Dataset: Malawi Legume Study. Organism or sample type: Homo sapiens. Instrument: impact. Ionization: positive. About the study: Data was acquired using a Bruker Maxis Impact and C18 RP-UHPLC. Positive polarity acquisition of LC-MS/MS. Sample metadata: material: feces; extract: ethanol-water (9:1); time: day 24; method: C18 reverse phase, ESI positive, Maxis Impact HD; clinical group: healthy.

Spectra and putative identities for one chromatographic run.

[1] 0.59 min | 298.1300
Main peaks (>25%)	234.113 [C13H16NO3+ (loss of CH2O2 + H2O)] 262.108 [C14H16NO4+ (loss of 2 H2O)] 280.119 [C14H18NO5+ (loss of H2O)] 298.130 [precursor]
Other peaks (<25%)	75.046 95.088 120.081 [C8H10N+] 130.070 131.058 144.082 [C10H10N+] 156.082 [C11H10N+] 216.097 235.118 252.125 255.002 263.107 280.071 281.119
Result: C14H20NO6+; most likely C14H19NO6 as [M+H]+. No structure assigned. Class: Carboxylic acids and derivatives. Confidence 0.92.
Possible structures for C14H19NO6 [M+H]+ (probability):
  O=C(O)C(Cc1ccccc1)NCC1(O)OCC(O)C1O, p=0.24
  O=C(O)C(Cc1ccccc1)NCC(=O)C(O)C(O)CO, p=0.19
  something else, p=0.57

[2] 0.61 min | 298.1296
Main peaks (>25%)	234.112 [C13H16NO3+ (loss of CH2O2 + H2O)] 262.105 280.118 [C14H18NO5+ (loss of H2O)]
Other peaks (<25%)	91.056 [C7H7+] 100.962 120.082 131.057 132.082 [C9H10N+] 156.081 [C11H10N+] 156.126 162.089 166.087 [C9H12NO2+] 174.092 [C11H12NO+] 180.073 216.104 [C13H14NO2+ (loss of CH6O4)] 235.116 281.123 298.129 [precursor]
Result: C14H20NO6+; most likely C14H19NO6 as [M+H]+. No structure assigned. Class: Carboxylic acids and derivatives. Confidence 0.93.
Possible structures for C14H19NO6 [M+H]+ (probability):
  O=C(O)C(Cc1ccccc1)NCC1(O)OCC(O)C1O, p=0.24
  O=C(O)C(Cc1ccccc1)NCC(=O)C(O)C(O)CO, p=0.19
  something else, p=0.57

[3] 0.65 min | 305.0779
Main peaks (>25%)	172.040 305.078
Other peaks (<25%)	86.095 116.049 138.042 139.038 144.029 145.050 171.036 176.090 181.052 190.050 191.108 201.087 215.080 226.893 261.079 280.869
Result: Not annotated.

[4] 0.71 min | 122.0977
Main peaks (>25%)	105.070 [C8H9+ (loss of NH3)]
Other peaks (<25%)	93.057 105.042 106.072 109.027 113.964 122.096 [precursor]
Result: Composition C8H12N+; not identified further. Class: Benzene and substituted derivatives. Confidence 1.00.

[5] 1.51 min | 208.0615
Main peaks (>25%)	162.056 [C9H8NO2+ (loss of CH2O2)]
Other peaks (<25%)	148.039 163.057 190.051 [C10H8NO3+ (loss of H2O)] 208.061 [precursor]
Result: C10H10NO4+; most likely C10H9NO4 as [M+H]+. No structure assigned. Confidence 0.98.
Possible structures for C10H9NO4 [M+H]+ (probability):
  2-(6-hydroxy-2-oxo-1,3-dihydroindol-3-yl)acetic acid, O=C(O)CC1C(=O)Nc2cc(O)ccc21, p=0.08
  2-(7-hydroxy-2-oxo-1,3-dihydroindol-3-yl)acetic acid, O=C(O)CC1C(=O)Nc2c(O)cccc21, p=0.07
  2-(5-hydroxy-2-oxo-1,3-dihydroindol-3-yl)acetic acid, O=C(O)CC1C(=O)Nc2ccc(O)cc21 (in silico), p=0.05
  something else, p=0.80

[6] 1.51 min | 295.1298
Main peaks (>25%)	120.081 [C8H10N+] 166.086 [C9H12NO2+] 295.129 [precursor]
Other peaks (<25%)	98.975 136.077 [C8H10NO+] 137.075 146.040 163.102 167.090 186.091 [C12H12NO+] 190.012 191.066 [C6H11N2O5+] 232.091 249.910 264.018 265.022 273.013 278.115
Result: C14H19N2O5+; most likely C14H18N2O5 as [M+H]+. No structure assigned. Class: Carboxylic acids and derivatives. Confidence 0.96.
Possible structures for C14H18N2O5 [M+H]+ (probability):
  Glutamylphenylalanine, NC(CCC(=O)NC(Cc1ccccc1)C(=O)O)C(=O)O, p=0.34
  something else, p=0.66

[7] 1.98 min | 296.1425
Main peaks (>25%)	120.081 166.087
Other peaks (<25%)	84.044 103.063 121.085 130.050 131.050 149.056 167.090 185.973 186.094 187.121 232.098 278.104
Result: Unknown.

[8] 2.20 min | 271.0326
Main peaks (>25%)	156.012 [C6H6NO2S+] 271.033 [precursor]
Other peaks (<25%)	92.049 [C6H6N+] 108.044 [C6H6NO+] 116.029 [C3H6N3S+] 157.014 158.010 [C6H8NS2+]
Result: Level 2: sulfamethizole | C9H10N4O2S2 | [M+H]+ | Cc1nnc(NS(=O)(=O)c2ccc(N)cc2)s1. (Benzene and substituted derivatives)

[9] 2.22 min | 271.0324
Main peaks (>25%)	156.012 [C6H6NO2S+] 271.033 [precursor]
Other peaks (<25%)	92.049 [C6H6N+] 108.045 [C6H6NO+] 116.027 [C3H6N3S+] 157.015 158.009 [C6H8NS2+]
Result: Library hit: sulfamethizole; C9H10N4O2S2; [M+H]+; Cc1nnc(NS(=O)(=O)c2ccc(N)cc2)s1. Belongs to Benzene and substituted derivatives.

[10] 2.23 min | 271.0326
Main peaks (>25%)	156.012 [C6H6NO2S+] 271.032 [precursor]
Other peaks (<25%)	92.049 [C6H6N+] 108.044 [C6H6NO+] 116.028 [C3H6N3S+] 157.015 158.007
Result: Putatively sulfamethizole (C9H10N4O2S2, [M+H]+): s1c(C)nnc1NS(=O)(=O)c1ccc(N)cc1. (Benzenoids / Benzene and substituted derivatives)

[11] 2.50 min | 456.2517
Main peaks (>25%)	456.250 [precursor]
Other peaks (<25%)	147.043 163.038 206.119 [C12H16NO2+] 207.124 222.114 [C12H16NO3+] 240.006 277.189 292.196 292.773 293.187 [C16H25N2O3+] 294.223 [C21H28N+] 295.219 [C20H27N2+] 310.216 [C21H28NO+] 390.456 391.025 395.988 454.235
Result: C25H34N3O5+; most likely C25H33N3O5 as [M+H]+. No structure assigned. Confidence 0.92.

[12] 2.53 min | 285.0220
Main peaks (>25%)	156.012 [C6H6NO2S+] 285.021 [precursor]
Other peaks (<25%)	92.050 [C6H6N+] 108.044 [C6H6NO+] 130.016 [C4H5ClN3+] 157.014
Result: [M+H]+, C10H9ClN4O2S, c1cc(N)ccc1S(=O)(=O)Nc1ccc(Cl)nn1, Sulfachloropyridazine [level 2] The spectrum does not separate it from Sulfaclozine (Nc1ccc(S(=O)(=O)Nc2cncc(Cl)n2)cc1). Class: Benzenoids / Benzene and substituted derivatives.

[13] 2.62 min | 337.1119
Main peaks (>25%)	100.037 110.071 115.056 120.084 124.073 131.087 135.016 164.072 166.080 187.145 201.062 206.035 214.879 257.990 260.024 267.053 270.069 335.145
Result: No confident match or formula.

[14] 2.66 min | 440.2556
Main peaks (>25%)	147.045 [C9H7O2+] 206.119 [C12H16NO2+] 294.219 [C16H28N3O2+] 440.256 [precursor]
Other peaks (<25%)	119.050 [C8H7O+] 148.048 149.059 [C9H9O2+] 176.104 205.134 [C12H17N2O+] 207.122 218.118 219.122 223.143 [C12H19N2O2+] 276.208 [C16H26N3O+] 277.192 [C16H25N2O2+] 278.195 295.224 423.229 [C25H31N2O4+ (loss of NH3)]
Result: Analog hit: Dicoumaroyl Spermidine | O=C(C=Cc1ccc(O)cc1)NCCCCNCCCNC(=O)C=Cc1ccc(O)cc1 | [M+H]+ | delta +2.0157 | +H2. Formula C25H33N3O4, [M+H]+. Suggests two more hydrogens (a reduced form). The link is tentative.

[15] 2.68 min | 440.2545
Main peaks (>25%)	147.044 [C9H7O2+] 294.219 [C16H28N3O2+] 440.255 [precursor]
Other peaks (<25%)	119.049 [C8H7O+] 148.047 149.060 205.136 [C12H17N2O+] 206.119 [C12H16NO2+] 207.123 218.120 [C13H16NO2+] 223.145 [C12H19N2O2+] 276.207 [C16H26N3O+] 277.192 [C16H25N2O2+] 278.197 295.222 369.186 423.230 [C25H31N2O4+ (loss of NH3)] 424.232
Result: Composition C25H34N3O4+; not identified further. Class: Cinnamic acids and derivatives. Confidence 1.00.

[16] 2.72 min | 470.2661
Main peaks (>25%)	236.130 [C13H18NO3+] 470.265 [precursor]
Other peaks (<25%)	137.064 140.064 145.030 [C9H5O2+] 147.045 [C9H7O2+] 148.047 177.058 206.119 [C12H16NO2+] 237.134 253.157 294.215 306.219 [C17H28N3O2+] 307.208 [C22H27O+] 324.231 325.238 331.128 [C17H19N2O5+] 427.992
Result: C26H36N3O5+; most likely C26H35N3O5 as [M+H]+. No structure assigned. Confidence 0.91.

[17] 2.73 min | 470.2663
Main peaks (>25%)	470.264 [precursor]
Other peaks (<25%)	137.062 145.026 147.045 [C9H7O2+] 177.055 [C10H9O3+] 191.084 [C10H11N2O2+] 206.121 207.126 235.151 236.130 [C13H18NO3+] 237.131 276.201 277.188 294.216 [C16H28N3O2+] 307.200 [C17H27N2O3+] 324.228 [C17H30N3O3+] 325.233 399.197
Result: C26H36N3O5+; most likely C26H35N3O5 as [M+H]+. No structure assigned. Class: Cinnamic acids and derivatives. Confidence 0.94.

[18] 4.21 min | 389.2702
Main peaks (>25%)	335.239 [C24H31O+ (loss of 3 H2O)] 353.249 [C24H33O2+ (loss of 2 H2O)] 354.252 371.259 [C24H35O3+ (loss of H2O)] 389.270 [precursor]
Other peaks (<25%)	133.102 [C10H13+] 193.124 [C12H17O2+] 195.138 [C12H19O2+] 197.134 [C15H17+] 199.148 [C15H19+] 211.148 [C16H19+] 225.165 [C17H21+] 227.145 [C16H19O+] 245.154 [C16H21O2+] 271.171 [C18H23O2+] 317.228 [C24H29+ (loss of H8O4)] 336.244 372.263
Result: Composition C24H37O4+; not identified further. Class: Steroids and steroid derivatives. Possibly formed in the source. Confidence 1.00.

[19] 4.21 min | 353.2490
Main peaks (>25%)	245.155 [C16H21O2+] 271.170 [C18H23O2+ (loss of C6H10)] 335.237 [C24H31O+ (loss of H2O)] 353.250 [precursor]
Other peaks (<25%)	143.086 [C11H11+] 145.102 [C11H13+] 157.102 [C12H13+] 169.102 [C13H13+] 171.116 [C13H15+] 185.134 [C14H17+] 209.133 [C16H17+] 225.164 [C17H21+] 227.142 [C16H19O+] 235.152 253.160 [C18H21O+] 297.187 [C20H25O2+ (loss of C4H8)] 317.229 [C24H29+ (loss of 2 H2O)] 336.243
Result: Composition C24H33O2+; not identified further. Class: Steroids and steroid derivatives. Confidence 1.00.

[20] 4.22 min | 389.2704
Main peaks (>25%)	335.238 [C24H31O+ (loss of 3 H2O)] 353.249 [C24H33O2+ (loss of 2 H2O)] 354.253 371.259 [C24H35O3+ (loss of H2O)] 389.270 [precursor]
Other peaks (<25%)	159.117 [C12H15+] 193.123 [C12H17O2+] 195.139 [C12H19O2+] 197.135 209.134 [C16H17+] 227.144 [C16H19O+] 243.140 [C16H19O2+] 245.155 [C16H21O2+] 271.171 [C18H23O2+] 311.199 [C21H27O2+ (loss of C3H10O2)] 317.228 [C24H29+ (loss of H8O4)] 336.243 372.262
Result: Composition C24H37O4+; not identified further. Class: Steroids and steroid derivatives. Possibly formed in the source. Confidence 1.00.

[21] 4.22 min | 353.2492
Main peaks (>25%)	245.155 [C16H21O2+] 271.171 [C18H23O2+ (loss of C6H10)] 335.239 [C24H31O+ (loss of H2O)] 353.249 [precursor]
Other peaks (<25%)	143.086 [C11H11+] 145.102 [C11H13+] 169.101 [C13H13+] 171.117 [C13H15+] 183.118 [C14H15+] 196.124 209.134 [C16H17+] 225.163 [C17H21+] 227.144 [C16H19O+] 235.150 [C18H19+] 253.159 [C18H21O+] 297.184 [C20H25O2+ (loss of C4H8)] 311.201 [C21H27O2+ (loss of C3H6)] 317.228 [C24H29+ (loss of 2 H2O)]
Result: Composition C24H33O2+; not identified further. Class: Steroids and steroid derivatives. Confidence 1.00.

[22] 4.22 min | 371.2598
Main peaks (>25%)	335.236 [C24H31O+ (loss of 2 H2O)] 353.250 [C24H33O2+ (loss of H2O)] 371.261 [precursor]
Other peaks (<25%)	135.080 [C9H11O+] 145.100 [C11H13+] 157.103 [C12H13+] 171.120 176.113 183.119 197.134 [C15H17+] 199.151 211.148 [C16H19+] 223.153 225.168 227.143 [C16H19O+] 281.186 317.231 354.257
Result: Composition C24H35O3+; not identified further. Possibly formed in the source. Confidence 1.00.

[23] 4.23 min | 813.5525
Main peaks (>25%)	335.239 [C24H31O+] 353.249 [C24H33O2+] 354.254 371.259 [C24H35O3+] 389.271 [C24H37O4+] 390.273 813.545 [precursor]
Other peaks (<25%)	235.154 [C11H23O5+] 245.158 271.172 297.189 [C13H29O7+] 336.239 372.264 391.273 [C20H39O7+] 407.283 [C24H39O5+] 408.286 795.537 [C48H75O9+ (loss of H2O)] 796.551
Result: Composition C48H77O10+; not identified further. Class: Steroids and steroid derivatives. Confidence 1.00.

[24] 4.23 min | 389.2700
Main peaks (>25%)	335.238 [C24H31O+ (loss of 3 H2O)] 353.249 [C24H33O2+ (loss of 2 H2O)] 371.259 [C24H35O3+ (loss of H2O)] 389.270 [precursor]
Other peaks (<25%)	157.101 [C12H13+] 183.116 [C14H15+] 193.124 [C12H17O2+] 199.149 [C15H19+] 225.166 [C17H21+] 229.157 245.155 [C16H21O2+] 253.159 271.171 [C18H23O2+] 311.208 317.226 [C24H29+ (loss of H8O4)] 336.240 354.252 372.260
Result: Composition C24H37O4+; not identified further. Class: Steroids and steroid derivatives. Possibly formed in the source. Confidence 1.00.

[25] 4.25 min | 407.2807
Main peaks (>25%)	353.248 [C24H33O2+ (loss of 3 H2O)] 354.251 371.259 [C24H35O3+ (loss of 2 H2O)] 389.270 [C24H37O4+ (loss of H2O)] 407.281 [precursor]
Other peaks (<25%)	147.116 [C11H15+] 199.148 [C15H19+] 213.165 [C16H21+] 231.178 237.169 [C11H25O5+] 243.137 245.155 [C16H21O2+] 271.172 307.244 [C23H31+] 308.243 335.235 [C24H31O+ (loss of H8O4)] 372.263 390.273
Result: Composition C24H39O5+; not identified further. Class: Steroids and steroid derivatives. Possibly formed in the source. Confidence 1.00.

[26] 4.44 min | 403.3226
Main peaks (>25%)	385.311 [C26H41O2+ (loss of H2O)] 386.322 403.323 [precursor]
Other peaks (<25%)	95.083 109.100 [C8H13+] 129.091 [C7H13O2+] 145.102 [C11H13+] 171.115 173.133 [C13H17+] 183.114 213.166 [C16H21+] 239.178 253.198 257.191 [C18H25O+] 281.230 349.294 367.302 [C26H39O+ (loss of 2 H2O)] 386.283
Result: Composition C26H43O3+; not identified further. Class: Steroids and steroid derivatives. Confidence 1.00.

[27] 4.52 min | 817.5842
Main peaks (>25%)	355.265 [C24H35O2+] 356.268 373.275 [C24H37O3+]
Other peaks (<25%)	199.149 213.165 [C16H21+] 245.154 247.171 337.254 [C24H33O+] 357.271 374.279 391.287 [C24H39O4+] 799.573 [C48H79O9+ (loss of H2O)] 800.580 817.585 [precursor]
Result: Composition C48H81O10+; not identified further. Class: Steroids and steroid derivatives. Confidence 1.00.
Possible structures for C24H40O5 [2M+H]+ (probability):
  cholic acid, CC(CCC(=O)O)C1CCC2C3C(O)CC4CC(O)CCC4(C)C3CC(O)C12C, p=0.30
  something else, p=0.70

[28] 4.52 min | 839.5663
Main peaks (>25%)	431.278 432.282
Other peaks (<25%)	355.265 [C24H35O2+] 356.269 373.275 374.279 433.285 447.244 449.290 465.254 632.415 632.918 633.419 839.566 [precursor]
Result: Composition C48H80NaO10+; not identified further. Class: Steroids and steroid derivatives. Confidence 1.00.

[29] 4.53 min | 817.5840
Main peaks (>25%)	355.265 [C24H35O2+] 356.268 373.275 [C24H37O3+] 817.585 [precursor]
Other peaks (<25%)	213.165 227.181 245.155 337.255 [C24H33O+] 357.272 374.278 375.281 391.287 [C24H39O4+] 781.563 799.574 [C48H79O9+ (loss of H2O)] 800.579
Result: Composition C48H81O10+; not identified further. Class: Steroids and steroid derivatives. Confidence 1.00.
Possible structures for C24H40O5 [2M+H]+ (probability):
  cholic acid, CC(CCC(=O)O)C1CCC2C3C(O)CC4CC(O)CCC4(C)C3CC(O)C12C, p=0.30
  something else, p=0.70
